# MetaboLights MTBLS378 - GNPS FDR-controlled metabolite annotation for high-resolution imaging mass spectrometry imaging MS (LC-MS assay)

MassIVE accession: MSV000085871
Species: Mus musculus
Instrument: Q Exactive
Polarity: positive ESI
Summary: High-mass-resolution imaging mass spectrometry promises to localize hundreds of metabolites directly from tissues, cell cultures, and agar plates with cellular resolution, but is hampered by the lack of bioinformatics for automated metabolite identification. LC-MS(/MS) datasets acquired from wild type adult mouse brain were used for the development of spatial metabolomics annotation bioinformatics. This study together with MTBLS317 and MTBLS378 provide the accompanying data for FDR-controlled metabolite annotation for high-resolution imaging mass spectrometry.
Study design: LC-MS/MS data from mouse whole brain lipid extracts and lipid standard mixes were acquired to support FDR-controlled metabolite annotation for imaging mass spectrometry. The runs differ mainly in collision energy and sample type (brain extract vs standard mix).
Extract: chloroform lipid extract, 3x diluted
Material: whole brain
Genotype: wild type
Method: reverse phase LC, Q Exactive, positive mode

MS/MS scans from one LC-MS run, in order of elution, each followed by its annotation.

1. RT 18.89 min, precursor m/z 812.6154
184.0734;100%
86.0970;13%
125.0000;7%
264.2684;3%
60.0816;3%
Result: Fragments are those of a phosphatidylcholine. Mass fits PC 38:3, C46H86NO8P, as [M+H]+.
Annotated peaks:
- m/z 86.0970 C5H12N+
- m/z 125.0000 C2H6O4P+

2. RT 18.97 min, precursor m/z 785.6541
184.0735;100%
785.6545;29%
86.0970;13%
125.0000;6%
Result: [M+H]+ of SM 40:2;O2, C45H89N2O6P (rule-based lipid annotation).
Annotated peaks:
- m/z 86.0970 C5H12N+
- m/z 125.0000 C2H6O4P+
- m/z 785.6545 C45H90N2O6P+ (precursor)

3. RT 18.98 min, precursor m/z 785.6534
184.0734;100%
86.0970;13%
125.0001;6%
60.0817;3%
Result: Lipid: SM 40:2;O2 (C45H89N2O6P, [M+H]+). Sum composition; the individual chains are not resolved.
Annotated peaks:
- m/z 86.0970 C5H12N+
- m/z 125.0001 C2H6O4P+

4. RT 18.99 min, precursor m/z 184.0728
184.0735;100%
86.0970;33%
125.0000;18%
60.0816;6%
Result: Composition C5H15NO4P+; not identified further. May be an in-source fragment.
Annotated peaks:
- m/z 60.0816 C3H10N+
- m/z 86.0970 C5H12N+ (H3PO4 lost)
- m/z 125.0000 C2H6O4P+ (C3H9N lost)

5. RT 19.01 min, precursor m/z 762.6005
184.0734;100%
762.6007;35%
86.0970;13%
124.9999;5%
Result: phosphatidylcholine; PC 34:0; C42H84NO8P; [M+H]+.
Annotated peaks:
- m/z 86.0970 C5H12N+
- m/z 124.9999 C2H6O4P+
- m/z 762.6007 C42H85NO8P+ (precursor)

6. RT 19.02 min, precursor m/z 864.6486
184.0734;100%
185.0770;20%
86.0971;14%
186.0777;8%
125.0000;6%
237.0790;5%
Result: Fragments are those of a phosphatidylcholine. Mass fits PC 42:5, C50H90NO8P, as [M+H]+. Only the total of carbons and double bonds is known.
Annotated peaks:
- m/z 86.0971 C5H12N+
- m/z 125.0000 C2H6O4P+

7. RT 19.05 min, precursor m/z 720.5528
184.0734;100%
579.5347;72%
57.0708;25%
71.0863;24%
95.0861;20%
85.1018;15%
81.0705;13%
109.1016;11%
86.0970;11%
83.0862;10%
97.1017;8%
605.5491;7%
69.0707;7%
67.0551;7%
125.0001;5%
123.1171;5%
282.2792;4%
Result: Composition C39H79NO8P+; not identified further. Class: Glycerophospholipids.
Annotated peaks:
- m/z 57.0708 C4H9+
- m/z 67.0551 C5H7+
- m/z 69.0707 C5H9+
- m/z 71.0863 C5H11+
- m/z 81.0705 C6H9+
- m/z 83.0862 C6H11+
- m/z 85.1018 C6H13+
- m/z 86.0970 C5H12N+
- m/z 95.0861 C7H11+
- m/z 97.1017 C7H13+
- m/z 109.1016 C8H13+
- m/z 123.1171 C9H15+
- m/z 125.0001 C2H6O4P+
- m/z 579.5347 C37H71O4+

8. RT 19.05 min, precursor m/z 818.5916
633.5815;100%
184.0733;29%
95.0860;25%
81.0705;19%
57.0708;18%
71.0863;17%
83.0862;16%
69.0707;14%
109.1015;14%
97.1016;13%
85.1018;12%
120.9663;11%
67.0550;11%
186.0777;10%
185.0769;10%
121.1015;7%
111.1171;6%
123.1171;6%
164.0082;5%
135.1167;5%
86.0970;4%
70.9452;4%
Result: PS 38:1, C44H84NO10P, [M+H]+; phosphatidylserine by its class-specific fragments.
Annotated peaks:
- m/z 57.0708 C4H9+
- m/z 67.0550 C5H7+
- m/z 69.0707 C5H9+
- m/z 71.0863 C5H11+
- m/z 81.0705 C6H9+
- m/z 83.0862 C6H11+
- m/z 85.1018 C6H13+
- m/z 95.0860 C7H11+
- m/z 97.1016 C7H13+
- m/z 109.1015 C8H13+
- m/z 111.1171 C8H15+
- m/z 121.1015 C9H13+
- m/z 123.1171 C9H15+
- m/z 135.1167 C10H15+
- m/z 186.0777 C8H12NO4+
- m/z 633.5815 C41H77O4+

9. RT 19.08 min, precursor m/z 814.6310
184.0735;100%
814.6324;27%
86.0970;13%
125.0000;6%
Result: Fragments are those of a phosphatidylcholine. Mass fits PC 38:2, C46H88NO8P, as [M+H]+. Only the total of carbons and double bonds is known.
Annotated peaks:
- m/z 86.0970 C5H12N+
- m/z 125.0000 C2H6O4P+
- m/z 814.6324 C46H89NO8P+ (precursor)

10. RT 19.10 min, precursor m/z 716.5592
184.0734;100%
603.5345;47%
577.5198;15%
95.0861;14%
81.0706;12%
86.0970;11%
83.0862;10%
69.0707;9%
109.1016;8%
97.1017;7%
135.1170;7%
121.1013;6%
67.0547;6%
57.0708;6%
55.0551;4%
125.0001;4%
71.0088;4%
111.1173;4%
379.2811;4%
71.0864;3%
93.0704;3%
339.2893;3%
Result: Lipid: PC O-32:2 (C40H78NO7P, [M+H]+). Only the total of carbons and double bonds is known.
Annotated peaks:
- m/z 55.0551 C4H7+
- m/z 57.0708 C4H9+
- m/z 67.0547 C5H7+
- m/z 69.0707 C5H9+
- m/z 81.0706 C6H9+
- m/z 83.0862 C6H11+
- m/z 86.0970 C5H12N+
- m/z 95.0861 C7H11+
- m/z 97.1017 C7H13+
- m/z 109.1016 C8H13+
- m/z 121.1013 C9H13+
- m/z 135.1170 C10H15+
- m/z 577.5198 C37H69O4+

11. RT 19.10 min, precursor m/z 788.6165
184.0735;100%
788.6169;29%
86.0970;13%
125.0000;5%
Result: [M+H]+ of PC 36:1, C44H86NO8P (rule-based lipid annotation).
Annotated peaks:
- m/z 86.0970 C5H12N+
- m/z 125.0000 C2H6O4P+
- m/z 788.6169 C44H87NO8P+ (precursor)

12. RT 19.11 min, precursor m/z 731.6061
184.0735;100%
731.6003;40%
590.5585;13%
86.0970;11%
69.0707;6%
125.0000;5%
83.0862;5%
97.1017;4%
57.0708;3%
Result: Lipid: SM 36:1;O2 (C41H83N2O6P, [M+H]+).
Annotated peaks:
- m/z 69.0707 C5H9+
- m/z 83.0862 C6H11+
- m/z 86.0970 C5H12N+
- m/z 97.1017 C7H13+
- m/z 125.0000 C2H6O4P+

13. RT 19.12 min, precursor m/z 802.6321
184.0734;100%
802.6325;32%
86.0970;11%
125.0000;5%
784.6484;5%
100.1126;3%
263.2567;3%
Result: Fragments are those of a phosphatidylcholine. Mass fits PC 37:1, C45H88NO8P, as [M+H]+. Only the total of carbons and double bonds is known.
Annotated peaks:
- m/z 86.0970 C5H12N+
- m/z 125.0000 C2H6O4P+
- m/z 802.6325 C45H89NO8P+ (precursor)

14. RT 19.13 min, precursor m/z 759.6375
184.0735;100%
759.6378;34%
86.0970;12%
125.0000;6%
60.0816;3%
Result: Lipid: SM 38:1;O2 (C43H87N2O6P, [M+H]+).
Annotated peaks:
- m/z 86.0970 C5H12N+
- m/z 125.0000 C2H6O4P+
- m/z 759.6378 C43H88N2O6P+ (precursor)

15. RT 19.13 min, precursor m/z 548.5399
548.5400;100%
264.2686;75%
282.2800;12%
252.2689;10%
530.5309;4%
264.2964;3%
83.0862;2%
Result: Composition C36H70NO2+; not identified further. Class: Sphingolipids.
Annotated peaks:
- m/z 252.2689 C17H34N+
- m/z 264.2686 C18H34N+
- m/z 282.2800 C18H36NO+
- m/z 530.5309 C36H68NO+ (H2O lost)
- m/z 548.5400 C36H70NO2+ (precursor)

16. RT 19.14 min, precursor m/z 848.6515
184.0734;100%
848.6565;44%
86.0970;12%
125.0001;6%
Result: ether phosphatidylcholine; PC O-42:6; C50H90NO7P; [M+H]+. Only the total of carbons and double bonds is known.
Annotated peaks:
- m/z 86.0970 C5H12N+
- m/z 125.0001 C2H6O4P+
- m/z 848.6565 C50H91NO7P+ (precursor)

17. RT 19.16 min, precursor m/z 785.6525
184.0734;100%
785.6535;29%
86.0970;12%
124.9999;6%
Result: Lipid: SM 40:2;O2 (C45H89N2O6P, [M+H]+). Sum composition; the individual chains are not resolved.
Annotated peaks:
- m/z 86.0970 C5H12N+
- m/z 124.9999 C2H6O4P+
- m/z 785.6535 C45H90N2O6P+ (precursor)

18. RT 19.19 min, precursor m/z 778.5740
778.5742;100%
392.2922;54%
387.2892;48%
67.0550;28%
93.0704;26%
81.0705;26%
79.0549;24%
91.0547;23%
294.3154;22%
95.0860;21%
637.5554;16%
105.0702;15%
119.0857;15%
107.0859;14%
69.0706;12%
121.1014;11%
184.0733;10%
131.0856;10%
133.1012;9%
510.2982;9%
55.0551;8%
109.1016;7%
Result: Composition C45H81NO7P+; not identified further. Class: Glycerophospholipids.
Annotated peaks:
- m/z 55.0551 C4H7+
- m/z 67.0550 C5H7+
- m/z 69.0706 C5H9+
- m/z 79.0549 C6H7+
- m/z 81.0705 C6H9+
- m/z 91.0547 C7H7+
- m/z 93.0704 C7H9+
- m/z 95.0860 C7H11+
- m/z 105.0702 C8H9+
- m/z 107.0859 C8H11+
- m/z 109.1016 C8H13+
- m/z 119.0857 C9H11+
- m/z 121.1014 C9H13+
- m/z 131.0856 C10H11+
- m/z 133.1012 C10H13+
- m/z 392.2922 C24H40O4+•
- m/z 510.2982 C27H45NO6P+
- m/z 778.5742 C45H81NO7P+ (precursor)

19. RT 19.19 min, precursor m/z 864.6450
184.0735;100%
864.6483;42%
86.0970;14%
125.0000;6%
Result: PC 42:5, C50H90NO8P, [M+H]+; phosphatidylcholine by its class-specific fragments. Sum composition; the individual chains are not resolved.
Annotated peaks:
- m/z 86.0970 C5H12N+
- m/z 125.0000 C2H6O4P+
- m/z 864.6483 C50H91NO8P+ (precursor)

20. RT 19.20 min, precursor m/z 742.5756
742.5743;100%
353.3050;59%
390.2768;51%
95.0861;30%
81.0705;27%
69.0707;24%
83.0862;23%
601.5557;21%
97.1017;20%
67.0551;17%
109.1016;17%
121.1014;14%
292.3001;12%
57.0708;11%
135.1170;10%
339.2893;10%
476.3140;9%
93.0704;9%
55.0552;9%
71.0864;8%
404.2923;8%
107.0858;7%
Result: Best ion formula, uncertain: C42H81NO7P+. Class: Glycerophospholipids.
Annotated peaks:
- m/z 55.0552 C4H7+
- m/z 57.0708 C4H9+
- m/z 67.0551 C5H7+
- m/z 69.0707 C5H9+
- m/z 71.0864 C5H11+
- m/z 81.0705 C6H9+
- m/z 83.0862 C6H11+
- m/z 93.0704 C7H9+
- m/z 95.0861 C7H11+
- m/z 97.1017 C7H13+
- m/z 107.0858 C8H11+
- m/z 109.1016 C8H13+
- m/z 121.1014 C9H13+
- m/z 135.1170 C10H15+
- m/z 292.3001 C20H38N+
- m/z 339.2893 C21H39O3+
- m/z 353.3050 C22H41O3+
- m/z 390.2768 C20H41NO4P+
- m/z 404.2923 C25H40O4+•
- m/z 476.3140 C24H47NO6P+
- m/z 601.5557 C40H73O3+
- m/z 742.5743 C42H81NO7P+ (precursor)

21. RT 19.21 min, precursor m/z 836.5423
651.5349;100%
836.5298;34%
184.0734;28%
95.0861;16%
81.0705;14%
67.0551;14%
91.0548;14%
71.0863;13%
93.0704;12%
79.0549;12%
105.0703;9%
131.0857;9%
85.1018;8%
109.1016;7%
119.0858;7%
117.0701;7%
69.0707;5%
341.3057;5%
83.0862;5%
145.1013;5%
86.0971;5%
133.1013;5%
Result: Fragments are those of a phosphatidylserine. Mass fits PS 40:6, C46H78NO10P, as [M+H]+. Only the total of carbons and double bonds is known.
Annotated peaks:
- m/z 67.0551 C5H7+
- m/z 69.0707 C5H9+
- m/z 71.0863 C5H11+
- m/z 79.0549 C6H7+
- m/z 81.0705 C6H9+
- m/z 83.0862 C6H11+
- m/z 85.1018 C6H13+
- m/z 91.0548 C7H7+
- m/z 93.0704 C7H9+
- m/z 95.0861 C7H11+
- m/z 105.0703 C8H9+
- m/z 109.1016 C8H13+
- m/z 117.0701 C9H9+
- m/z 119.0858 C9H11+
- m/z 131.0857 C10H11+
- m/z 133.1013 C10H13+
- m/z 145.1013 C11H13+
- m/z 341.3057 C21H41O3+

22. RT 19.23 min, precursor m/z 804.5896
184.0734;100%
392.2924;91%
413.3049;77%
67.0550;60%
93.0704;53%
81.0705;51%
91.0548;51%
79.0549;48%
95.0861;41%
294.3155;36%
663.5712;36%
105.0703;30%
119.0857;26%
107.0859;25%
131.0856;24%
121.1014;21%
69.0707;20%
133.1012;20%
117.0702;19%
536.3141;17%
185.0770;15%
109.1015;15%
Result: Composition C47H83NO7P+; not identified further. Class: Glycerophospholipids.
Annotated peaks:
- m/z 67.0550 C5H7+
- m/z 69.0707 C5H9+
- m/z 79.0549 C6H7+
- m/z 81.0705 C6H9+
- m/z 91.0548 C7H7+
- m/z 93.0704 C7H9+
- m/z 95.0861 C7H11+
- m/z 105.0703 C8H9+
- m/z 107.0859 C8H11+
- m/z 109.1015 C8H13+
- m/z 117.0702 C9H9+
- m/z 119.0857 C9H11+
- m/z 121.1014 C9H13+
- m/z 131.0856 C10H11+
- m/z 133.1012 C10H13+
- m/z 392.2924 C20H43NO4P+
- m/z 413.3049 C20H46O6P+
- m/z 536.3141 C29H47NO6P+

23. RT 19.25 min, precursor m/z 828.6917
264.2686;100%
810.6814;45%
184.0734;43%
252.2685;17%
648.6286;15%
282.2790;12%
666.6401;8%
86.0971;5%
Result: Unknown.

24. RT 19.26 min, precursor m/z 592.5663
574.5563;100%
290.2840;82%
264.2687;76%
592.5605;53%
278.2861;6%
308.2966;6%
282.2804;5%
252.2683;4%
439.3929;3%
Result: Lipid: Cer 38:2;O2 (C38H73NO3, [M+H]+).
Annotated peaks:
- m/z 264.2687 C18H34N+
- m/z 278.2861 C19H36N+
- m/z 282.2804 C18H36NO+
- m/z 308.2966 C20H38NO+
- m/z 574.5563 C38H72NO2+ (H2O lost)

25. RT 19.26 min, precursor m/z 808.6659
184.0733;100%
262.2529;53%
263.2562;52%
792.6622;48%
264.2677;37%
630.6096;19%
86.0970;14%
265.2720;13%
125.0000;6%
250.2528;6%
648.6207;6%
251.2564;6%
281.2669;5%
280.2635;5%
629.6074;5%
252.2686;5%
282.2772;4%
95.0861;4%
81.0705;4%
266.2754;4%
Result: HexCer 42:3;O2, C48H89NO8, [M+H]+; hexosylceramide by its class-specific fragments. Sum composition; the individual chains are not resolved.
Annotated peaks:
- m/z 252.2686 C17H34N+
- m/z 262.2529 C18H32N+
- m/z 280.2635 C18H34NO+
